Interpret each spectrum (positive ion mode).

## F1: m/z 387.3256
95.085 100 C7H11+
97.101 47 C7H13+
105.070 44 C8H9+
109.101 71 C8H13+
111.117 27 C8H15+
121.065 16 C8H9O+
123.117 39 C9H15+
137.133 17 C10H17+
267.268 16 C18H35O+
387.323 12 precursor
Call: The ion is C26H43O2+. (p = 0.99). Elutes at 43.3 min.

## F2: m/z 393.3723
95.085 32 C7H11+
109.101 49 C8H13+
111.117 23 C8H15+
123.117 45 C9H15+
137.133 52 C10H17+
151.148 24 C11H19+
179.179 23 C13H23+
183.138 93 C11H19O2+
375.362 58 C26H47O+
393.373 100 precursor
Call: Ion formula probably C26H49O2+. (p = 0.82). Elutes at 43.7 min.

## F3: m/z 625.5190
91.054 24 C7H7+
95.085 40 C7H11+
109.101 25 C8H13+
119.086 32 C9H11+
121.101 27 C9H13+
133.101 22 C10H13+
135.117 22 C10H15+
203.180 26 C15H23+
339.289 100 C21H39O3+
625.519 52 precursor
Call: Likely formula C41H70O5 ([M+H-H2O]+, ion C41H69O4+). Likely class: Glycerolipids. (p = 0.98). Elutes at 43.9 min.

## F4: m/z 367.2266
227.106 3 C15H15O2+
255.102 21 C16H15O3+
271.133 2
283.170 11 C19H23O2+
310.192 2
311.164 57 C20H23O3+
311.236 6 C22H31O+
327.195 2
339.232 46 C23H31O2+
367.227 100 precursor
Call: The ion is C24H31O3+. (p = 0.99). Elutes at 44.5 min.

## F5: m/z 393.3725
95.085 73 C7H11+
97.101 40 C7H13+
109.101 93 C8H13+
111.117 43 C8H15+
123.117 94 C9H15+
137.133 100 C10H17+
151.148 55 C11H19+
165.164 33 C12H21+
183.138 54 C11H19O2+
375.362 30 C26H47O+
Call: Ion formula probably C26H49O2+. (p = 0.82). Elutes at 44.8 min.

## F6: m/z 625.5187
91.054 40 C7H7+
93.070 31 C7H9+
95.085 70 C7H11+
105.070 31 C8H9+
109.101 39 C8H13+
119.086 44 C9H11+
121.101 38 C9H13+
339.289 100 C21H39O3+
341.305 55 C21H41O3+
625.520 77 precursor
Call: Likely formula C41H70O5 ([M+H-H2O]+, ion C41H69O4+). Likely class: Glycerolipids. (p = 0.94). Elutes at 45.0 min.

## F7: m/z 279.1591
101.899 5
101.904 6
149.023 100 C8H5O3+
155.091 6
216.781 6
227.238 5
261.218 8
Call: Likely formula C16H22O4 ([M+H]+, ion C16H23O4+). (p = 0.95). Elutes at 45.5 min.
Chance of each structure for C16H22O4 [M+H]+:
- Diisobutyl phthalate, CC(C)COC(=O)c1ccccc1C(=O)OCC(C)C: 0.30
- Octyl hydrogen phthalate, CCCCCCCCOC(=O)c1ccccc1C(=O)O: 0.07
- Dibutyl phthalate, CCCCOC(=O)c1ccccc1C(=O)OCCCC: 0.06
- 2-Methyl butyl propyl phthalate, CCCOC(=O)c1ccccc1C(=O)OCC(C)CC: 0.03
- something else: 0.54

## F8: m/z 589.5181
93.070 28 C7H9+
95.085 100 C7H11+
97.101 45 C7H13+
107.085 26 C8H11+
109.101 59 C8H13+
111.116 18 C8H15+
121.101 58 C9H13+
123.117 18 C9H15+
135.117 56 C10H15+
149.132 26 C11H17+
Call: Likely formula C38H70O5 ([M+H-H2O]+, ion C38H69O4+). Likely class: Glycerolipids. (p = 0.93). Elutes at 45.8 min.

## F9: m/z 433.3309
95.085 12 C7H11+
98.984 50
109.101 10 C8H13+
118.122 14
123.117 10 C9H15+
136.075 9
149.023 100 C8H5O3+
167.071 19 C9H11O3+
168.073 14
315.344 12
Call: The ion is C27H45O4+. Likely class: Benzene and substituted derivatives. (p = 0.93). Elutes at 45.9 min.

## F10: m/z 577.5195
95.085 39 C7H11+
97.101 16 C7H13+
109.101 28 C8H13+
111.117 7 C8H15+
121.101 11 C9H13+
123.117 14 C9H15+
135.117 10 C10H15+
239.237 13 C16H31O+
265.252 17 C18H33O+
577.518 100 precursor
Call: The ion is C37H69O4+. (p = 1.00). Elutes at 46.5 min.

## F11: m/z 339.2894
93.070 9 C7H9+
95.085 27 C7H11+
97.101 23 C7H13+
107.085 10 C8H11+
109.101 20 C8H13+
111.117 10 C8H15+
121.101 24 C9H13+
135.117 24 C10H15+
149.133 12 C11H17+
339.289 100 precursor
Call: The ion is C21H39O3+. (p = 1.00). Elutes at 47.0 min.

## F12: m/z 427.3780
121.101 11 C9H13+
139.112 36 C9H15O+
149.096 4
157.122 3
167.107 3
185.117 100 C10H17O3+
203.128 58 C10H19O4+
409.423 2
Call: Likely formula C26H50O4 ([M+H]+, ion C26H51O4+). Likely class: Fatty Acyls. (p = 1.00). Elutes at 47.3 min.
Chance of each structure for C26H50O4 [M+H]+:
- bis (2ethylhexyl) sebacate, CCCCC(CC)COC(=O)CCCCCCCCC(=O)OCC(CC)CCCC: 0.22
- Dioctyl sebacate, CCCCCCCCOC(=O)CCCCCCCCC(=O)OCCCCCCCC: 0.09
- something else: 0.69

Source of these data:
Organism: Homo sapiens
Instrument: LTQ Orbitrap Velos
Sample: treatment: mock infection (no virus); material: primary lung fibroblasts; time: 48 h; method: lipidomics LC-MS/MS, positive mode, HSS T3, LTQ Orbitrap Velos
Dataset: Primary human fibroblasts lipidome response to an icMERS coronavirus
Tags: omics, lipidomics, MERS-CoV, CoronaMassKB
